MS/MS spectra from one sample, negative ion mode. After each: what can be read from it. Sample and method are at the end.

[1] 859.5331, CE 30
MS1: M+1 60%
'86.096': 24
'104.928': 22
'152.995': 32 [C3H6O5P-]
'206.265': 26
'235.034': 22
'241.011': 76 [C6H10O8P-]
'244.932': 25
'279.233': 100 [C18H31O2-]
'281.248': 77 [C18H33O2-]
'302.822': 70
'302.844': 44
'313.674': 25
'574.724': 25
'581.130': 21
'616.681': 24
'664.263': 26
'671.181': 24
'703.141': 48
'807.025': 26
'851.104': 23
Interpretation: Lipid: PI 18:1_18:2 (C45H81O13P, [M-H]-). It comes off at 10.0 min.

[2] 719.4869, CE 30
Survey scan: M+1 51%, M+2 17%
'62.065': 7
'62.972': 5
'67.958': 5
'90.877': 5
'117.047': 6
'145.139': 5
'152.995': 11
'175.170': 5 [C10H23O2-]
'227.201': 5 [C14H27O2-]
'233.072': 5
'247.069': 6
'249.758': 6
'253.217': 100 [C16H29O2-]
'255.233': 63 [C16H31O2-]
'298.133': 6
'302.833': 21
'413.442': 5
'465.412': 5
Interpretation: PG 16:0_16:1, C38H73O10P, [M-H]-; phosphatidylglycerol (or its isomer BMP) by its class-specific fragments. It comes off at 10.0 min.

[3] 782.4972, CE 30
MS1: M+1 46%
'55.074': 4
'62.071': 7
'78.958': 12
'90.045': 3
'108.044': 3
'152.995': 42 [C3H6O5P-]
'206.782': 3
'255.233': 100 [C16H31O2-]
'302.824': 14
'303.233': 26 [C20H31O2-]
'337.248': 4
'357.711': 4
'391.225': 17 [C19H36O6P-]
'409.236': 11 [C19H38O7P-]
'702.038': 3
Interpretation: C42H73NO10P-; most likely C42H74NO10P as [M-H]-. No structure assigned. Likely class: Glycerophospholipids. Confidence 0.96. It comes off at 10.1 min.

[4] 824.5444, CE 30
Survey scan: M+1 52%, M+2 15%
'59.013': 3
'168.042': 9 [C4H11NO4P-]
'203.180': 7 [C15H23-]
'214.940': 5
'224.069': 6 [C7H15NO5P-]
'255.233': 93 [C16H31O2-]
'257.227': 33 [C19H29-]
'301.217': 100 [C20H29O2-]
'303.232': 3
'480.310': 8 [C23H47NO7P-]
Interpretation: Lipid PC 36:5 (C44H78NO8P, [M+HCOO]-); chains and positions are not fixed. Confidence 0.91. It comes off at 10.1 min.

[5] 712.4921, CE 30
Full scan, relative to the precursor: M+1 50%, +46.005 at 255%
'62.053': 12
'67.992': 7
'72.938': 8
'155.977': 8
'242.740': 8
'253.218': 41 [C16H29O2-]
'279.233': 100 [C18H31O2-]
'302.834': 29
'524.965': 9
'601.423': 9 [C33H62O7P- (loss of C6H9NO)]
'667.683': 9
Interpretation: C39H71NO8P-; most likely C39H72NO8P as [M-H]-. No structure assigned. Likely class: Glycerophospholipids. Confidence 0.94. It comes off at 10.1 min.

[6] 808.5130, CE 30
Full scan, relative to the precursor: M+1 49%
'58.947': 2
'62.060': 3
'73.947': 3
'78.958': 25
'87.914': 3
'96.968': 4
'152.995': 51 [C3H6O5P-]
'255.232': 18 [C16H31O2-]
'260.034': 3
'281.248': 100 [C18H33O2-]
'290.351': 2
'302.831': 11
'303.233': 19 [C20H31O2-]
'311.312': 2
'381.730': 2
'393.054': 3
'417.240': 13 [C21H38O6P-]
'435.251': 8 [C21H40O7P-]
'470.358': 3
'701.389': 4
'701.459': 3
Interpretation: C44H75NO10P-; most likely C44H76NO10P as [M-H]-. No structure assigned. Likely class: Glycerophospholipids. Confidence 0.95. It comes off at 10.1 min.

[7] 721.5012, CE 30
'116.030': 12
'122.951': 13
'152.995': 30 [C3H6O5P-]
'163.892': 14
'178.951': 14
'218.029': 14
'255.233': 100 [C16H31O2-]
'281.248': 21 [C18H33O2-]
'302.829': 58
'378.923': 14
'396.402': 13
'425.327': 15 [C25H45O5-]
'529.998': 16
'696.458': 16
'702.510': 17
Interpretation: Level 3: PG 16:0_16:0 | C38H75O10P | [M-H]-. The spectrum gives chain length, not branching or attachment site. It comes off at 10.2 min.

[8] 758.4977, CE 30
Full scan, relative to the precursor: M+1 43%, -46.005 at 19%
'61.963': 9
'62.070': 11
'72.883': 10
'74.024': 9 [C2H4NO2-]
'78.958': 24
'152.995': 76 [C3H6O5P-]
'217.931': 10
'253.217': 25 [C16H29O2-]
'255.233': 100 [C16H31O2-]
'274.753': 9
'279.233': 40 [C18H31O2-]
'281.249': 54 [C18H33O2-]
'302.836': 36
'370.699': 10
'391.226': 22 [C19H36O6P-]
'407.314': 10
'561.391': 11 [C30H58O7P- (loss of C10H15NO3)]
'702.235': 12
Interpretation: The ion is C40H73NO10P-. This ion alone may not settle the call. Confidence 0.95. It comes off at 10.2 min.

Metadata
MS platform: Thermo Q Exactive HF-X Orbitrap
Method: data-dependent MS2, negative mode
Run type: pooled QC
Sample metadata: chromatography: Reversed phase; Thermo Accucore C30 (150 x 2.1mm,2.6um); material: Hep3B Cells
Project: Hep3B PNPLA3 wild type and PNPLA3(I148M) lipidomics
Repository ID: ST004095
